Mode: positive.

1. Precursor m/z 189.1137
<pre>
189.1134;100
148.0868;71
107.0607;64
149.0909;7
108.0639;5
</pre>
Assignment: Ion formula C10H13N4+; adduct and structure open. Eluted at 7.8 min.
Peaks: 189.1134: C10H13N4+ (precursor); 148.0868: C8H10N3+ (loss of C2H3N); 107.0607: C6H7N2+ (loss of C4H6N2)

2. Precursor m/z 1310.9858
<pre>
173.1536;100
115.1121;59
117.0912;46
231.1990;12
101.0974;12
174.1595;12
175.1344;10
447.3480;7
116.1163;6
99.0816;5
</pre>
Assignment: Unknown. Eluted at 7.0 min.

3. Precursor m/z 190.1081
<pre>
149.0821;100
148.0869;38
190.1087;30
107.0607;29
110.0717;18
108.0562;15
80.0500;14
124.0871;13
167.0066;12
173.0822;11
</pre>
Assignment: Ion formula C9H12N5+; adduct and structure open. Eluted at 7.2 min.
Peaks: 190.1087: C9H12N5+ (precursor); 173.0822: C9H9N4+ (loss of NH3); 149.0821: C7H9N4+ (loss of C2H3N); 148.0869: C8H10N3+ (loss of CH2N2); 124.0871: C6H10N3+ (loss of C3H2N2); 110.0717: C5H8N3+ (loss of C4H4N2); 108.0562: C5H6N3+ (loss of C4H6N2); 107.0607: C6H7N2+ (loss of C3H5N3); 80.0500: C5H6N+ (loss of C4H6N4)

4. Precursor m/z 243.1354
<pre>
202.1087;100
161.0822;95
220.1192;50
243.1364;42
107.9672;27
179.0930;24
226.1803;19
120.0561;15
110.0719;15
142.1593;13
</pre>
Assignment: Ion formula C12H15N6+; adduct and structure open. Another ion of the same compound would help confirm this. Eluted at 7.6 min.
Peaks: 243.1364: C12H15N6+ (precursor); 202.1087: C10H12N5+ (loss of C2H3N); 161.0822: C8H9N4+ (loss of C4H6N2); 120.0561: C6H6N3+ (loss of C6H9N3); 110.0719: C5H8N3+ (loss of C7H7N3)

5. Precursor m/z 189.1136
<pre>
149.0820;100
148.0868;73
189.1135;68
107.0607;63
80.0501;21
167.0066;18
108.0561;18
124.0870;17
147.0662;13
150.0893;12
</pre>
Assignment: Ion formula probably C10H13N4+. Eluted at 7.1 min.
Peaks: 189.1135: C10H13N4+ (precursor); 150.0893: C7H10N4+•; 149.0820: C7H9N4+ (loss of C3H4); 148.0868: C8H10N3+ (loss of C2H3N); 147.0662: C7H7N4+ (loss of C3H6); 124.0870: C6H10N3+ (loss of C4H3N); 108.0561: C5H6N3+ (loss of C5H7N); 107.0607: C6H7N2+ (loss of C4H6N2); 80.0501: C5H6N+ (loss of C5H7N3)

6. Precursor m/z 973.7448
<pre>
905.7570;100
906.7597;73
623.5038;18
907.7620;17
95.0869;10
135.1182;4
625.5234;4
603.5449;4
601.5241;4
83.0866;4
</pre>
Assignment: Unknown. Eluted at 7.7 min.

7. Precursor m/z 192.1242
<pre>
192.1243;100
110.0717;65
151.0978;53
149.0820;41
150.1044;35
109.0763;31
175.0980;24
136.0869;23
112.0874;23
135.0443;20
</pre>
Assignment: Ion formula C9H14N5+; adduct and structure open. Eluted at 7.1 min.
Peaks: 192.1243: C9H14N5+ (precursor); 175.0980: C9H11N4+ (loss of NH3); 151.0978: C7H11N4+ (loss of C2H3N); 149.0820: C7H9N4+ (loss of C2H5N); 136.0869: C7H10N3+ (loss of C2H4N2); 112.0874: C5H10N3+ (loss of C4H4N2); 110.0717: C5H8N3+ (loss of C4H6N2); 109.0763: C6H9N2+ (loss of C3H5N3)

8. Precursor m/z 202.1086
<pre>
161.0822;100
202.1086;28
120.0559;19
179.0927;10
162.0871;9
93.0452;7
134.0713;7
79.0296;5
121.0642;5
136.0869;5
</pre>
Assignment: Ion formula C10H12N5+; adduct and structure open. Eluted at 7.1 min.
Peaks: 202.1086: C10H12N5+ (precursor); 161.0822: C8H9N4+ (loss of C2H3N); 136.0869: C7H10N3+ (loss of C3H2N2); 134.0713: C7H8N3+ (loss of C3H4N2); 120.0559: C6H6N3+ (loss of C4H6N2); 93.0452: C5H5N2+ (loss of C5H7N3); 79.0296: C4H3N2+ (loss of C6H9N3)

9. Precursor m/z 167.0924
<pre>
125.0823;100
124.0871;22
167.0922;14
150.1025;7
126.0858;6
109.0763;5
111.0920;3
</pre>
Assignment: C7H11N4O+; most likely C7H10N4O as [M+H]+. No structure assigned. Likely class: Organonitrogen compounds. Eluted at 7.2 min.
Peaks: 167.0922: C7H11N4O+ (precursor); 125.0823: C5H9N4+ (loss of C2H2O); 124.0871: C6H10N3+ (loss of HNCO); 109.0763: C6H9N2+ (loss of CH2N2O)
Ranked candidates for C7H10N4O [M+H]+: CC(=O)Nc1nc(C)nc(C)n1 (in silico): 6%; CC(=O)Nc1nnc(C)c(C)n1 (in silico): 5%; N-[6-(methylamino)pyrimidin-4-yl]acetamide, CNc1cc(NC(C)=O)ncn1: 4%; not listed: 85%

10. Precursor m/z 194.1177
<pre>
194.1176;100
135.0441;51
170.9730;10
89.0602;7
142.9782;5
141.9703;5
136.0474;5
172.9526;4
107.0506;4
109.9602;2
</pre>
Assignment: Ion formula C11H16NO2+; adduct and structure open. Eluted at 8.9 min.
Peaks: 194.1176: C11H16NO2+ (precursor); 135.0441: C8H7O2+ (loss of C3H9N)

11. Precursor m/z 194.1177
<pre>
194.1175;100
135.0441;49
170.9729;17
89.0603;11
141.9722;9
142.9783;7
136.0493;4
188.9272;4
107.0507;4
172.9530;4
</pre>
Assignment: Ion formula C11H16NO2+; adduct and structure open. Eluted at 8.5 min.
Peaks: 194.1175: C11H16NO2+ (precursor); 135.0441: C8H7O2+ (loss of C3H9N)

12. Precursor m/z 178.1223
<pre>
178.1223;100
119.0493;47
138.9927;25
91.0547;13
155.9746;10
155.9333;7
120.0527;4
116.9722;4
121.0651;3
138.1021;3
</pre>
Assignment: Ion formula C11H16NO+; adduct and structure open. Eluted at 7.8 min.
Peaks: 178.1223: C11H16NO+ (precursor); 121.0651: C8H9O+ (loss of C3H7N); 119.0493: C8H7O+ (loss of C3H9N); 91.0547: C7H7+ (loss of C4H9NO)

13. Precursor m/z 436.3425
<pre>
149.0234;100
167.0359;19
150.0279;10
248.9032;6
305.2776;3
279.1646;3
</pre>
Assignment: No annotation. Eluted at 8.1 min.

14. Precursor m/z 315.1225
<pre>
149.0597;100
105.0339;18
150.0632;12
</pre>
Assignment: Unknown. Eluted at 8.8 min.

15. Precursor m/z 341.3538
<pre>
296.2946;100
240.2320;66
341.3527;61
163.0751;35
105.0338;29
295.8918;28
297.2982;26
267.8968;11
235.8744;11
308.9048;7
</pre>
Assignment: Unassigned. Eluted at 7.8 min.

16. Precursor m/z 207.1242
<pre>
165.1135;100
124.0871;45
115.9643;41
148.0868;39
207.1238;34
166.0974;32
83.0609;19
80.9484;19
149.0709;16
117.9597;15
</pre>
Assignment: Ion formula C10H15N4O+; adduct and structure open. Eluted at 7.8 min.
Peaks: 207.1238: C10H15N4O+ (precursor); 166.0974: C8H12N3O+ (loss of C2H3N); 165.1135: C8H13N4+ (loss of C2H2O); 149.0709: C8H9N2O+ (loss of C2H6N2); 148.0868: C8H10N3+ (loss of C2H5NO); 124.0871: C6H10N3+ (loss of C4H5NO); 83.0609: C4H7N2+ (loss of C6H8N2O)

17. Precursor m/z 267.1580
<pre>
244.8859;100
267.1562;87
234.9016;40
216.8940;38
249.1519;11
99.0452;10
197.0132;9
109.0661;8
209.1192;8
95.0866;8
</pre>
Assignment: Not annotated. Eluted at 8.8 min.

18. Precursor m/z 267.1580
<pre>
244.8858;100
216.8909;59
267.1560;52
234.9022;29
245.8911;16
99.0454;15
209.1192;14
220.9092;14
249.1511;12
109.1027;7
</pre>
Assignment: Not annotated. Eluted at 8.3 min.

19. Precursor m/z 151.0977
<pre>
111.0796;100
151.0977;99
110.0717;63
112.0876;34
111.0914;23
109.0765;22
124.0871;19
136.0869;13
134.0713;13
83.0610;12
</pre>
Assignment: Ion formula C7H11N4+; adduct and structure open. Eluted at 7.4 min.
Peaks: 151.0977: C7H11N4+ (precursor); 134.0713: C7H8N3+ (loss of NH3); 124.0871: C6H10N3+ (loss of HCN); 112.0876: C5H10N3+ (loss of C2HN); 111.0914: C6H11N2+ (loss of CN2); 110.0717: C5H8N3+ (loss of C2H3N); 109.0765: C6H9N2+ (loss of CH2N2); 83.0610: C4H7N2+ (loss of C3H4N2)

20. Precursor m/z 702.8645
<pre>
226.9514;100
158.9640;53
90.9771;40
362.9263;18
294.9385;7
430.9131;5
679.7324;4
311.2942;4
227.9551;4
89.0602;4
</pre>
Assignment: Unassigned. Eluted at 7.8 min.

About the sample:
Organism or sample type: Homo sapiens
Acquired on: Q Exactive
Preparation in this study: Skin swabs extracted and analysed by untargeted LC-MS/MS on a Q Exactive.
Material: skin swab
Dataset: MS Person Group 2
